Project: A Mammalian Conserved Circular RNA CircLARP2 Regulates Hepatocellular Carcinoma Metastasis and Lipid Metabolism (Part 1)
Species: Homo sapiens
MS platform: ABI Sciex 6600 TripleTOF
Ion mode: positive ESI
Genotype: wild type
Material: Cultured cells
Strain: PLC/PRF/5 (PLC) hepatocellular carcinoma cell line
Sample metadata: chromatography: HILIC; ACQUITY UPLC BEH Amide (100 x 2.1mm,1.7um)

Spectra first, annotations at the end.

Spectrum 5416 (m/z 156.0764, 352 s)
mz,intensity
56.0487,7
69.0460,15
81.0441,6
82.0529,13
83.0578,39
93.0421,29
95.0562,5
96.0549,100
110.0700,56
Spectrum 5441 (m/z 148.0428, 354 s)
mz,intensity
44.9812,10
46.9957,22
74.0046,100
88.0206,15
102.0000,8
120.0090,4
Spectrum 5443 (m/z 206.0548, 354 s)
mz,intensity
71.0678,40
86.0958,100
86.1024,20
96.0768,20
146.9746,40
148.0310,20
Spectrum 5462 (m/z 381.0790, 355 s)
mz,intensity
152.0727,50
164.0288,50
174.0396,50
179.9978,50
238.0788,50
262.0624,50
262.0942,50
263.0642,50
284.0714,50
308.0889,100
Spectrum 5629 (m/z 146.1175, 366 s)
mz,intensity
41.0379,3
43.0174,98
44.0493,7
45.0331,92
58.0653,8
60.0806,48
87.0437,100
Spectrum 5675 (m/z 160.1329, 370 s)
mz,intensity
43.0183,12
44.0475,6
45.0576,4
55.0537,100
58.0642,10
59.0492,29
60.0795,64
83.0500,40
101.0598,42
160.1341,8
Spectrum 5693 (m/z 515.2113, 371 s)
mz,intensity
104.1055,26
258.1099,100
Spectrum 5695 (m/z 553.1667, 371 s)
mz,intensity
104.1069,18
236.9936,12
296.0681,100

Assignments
5416 (156.0764): C6H10N3O2+; most likely C6H9N3O2 as [M+H]+. No structure assigned.
Peak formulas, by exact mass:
- 56.0487 C3H6N+ (C3H4N2O2 lost)
- 69.0460 C3H5N2+ (C3H5NO2 lost)
- 81.0441 C4H5N2+ (C2H5NO2 lost)
- 96.0549 C4H6N3+ (C2H4O2 lost)
- 110.0700 C5H8N3+ (CH2O2 lost)
5441 (148.0428): Ion formula C5H10NO2S+; adduct and structure open.
Peak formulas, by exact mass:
- 46.9957 CH3S+ (C4H7NO2 lost)
- 74.0046 C2H4NS+ (C3H6O2 lost)
- 88.0206 C3H6NS+ (C2H4O2 lost)
- 102.0000 C3H4NOS+ (C2H6O lost)
5443 (206.0548): Ion formula C5H14NNaO4P+; adduct and structure open. This ion alone may not settle the call.
Peak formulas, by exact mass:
- 86.0958 C5H12N+ (H2NaO4P lost)
- 96.0768 C4H11NNa+ (CH3O4P lost)
5462 (381.0790): Unassigned.
5629 (146.1175): [M]+ of Deoxycarnitine (C7H16NO2); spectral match. C[N+](C)(C)CCCC(=O)O.
Peak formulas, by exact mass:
- 41.0379 C3H5+ (C4H11NO2 lost)
- 43.0174 C2H3O+ (C5H13NO lost)
- 44.0493 C2H6N+ (C5H10O2 lost)
- 45.0331 C2H5O+ (C5H11NO lost)
- 58.0653 C3H8N+ dimethyliminium
- 60.0806 C3H10N+ protonated trimethylamine
- 87.0437 C4H7O2+ (C3H9N lost)
5675 (160.1329): 5-Aminovaleric acid betaine, C8H18NO2, [M]+, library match (level 2). SMILES [N+](C)(C)(C)CCCCC(=O)O.
Peak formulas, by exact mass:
- 43.0183 C2H3O+ (C6H15NO lost)
- 55.0537 C4H7+ (C4H11NO2 lost)
- 58.0642 C3H8N+ dimethyliminium
- 59.0492 C3H7O+ (C5H11NO lost)
- 60.0795 C3H10N+ protonated trimethylamine
- 83.0500 C5H7O+ (C3H11NO lost)
- 101.0598 C5H9O2+ (C3H9N lost)
- 160.1341 C8H18NO2+ precursor
5693 (515.2113): Ion formula C16H41N2O12P2+; adduct and structure open.
Peak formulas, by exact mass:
- 104.1055 C5H14NO+
5695 (553.1667): Ion formula C16H40KN2O12P2+; adduct and structure open. This ion alone may not settle the call.
Peak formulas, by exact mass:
- 104.1069 C5H14NO+
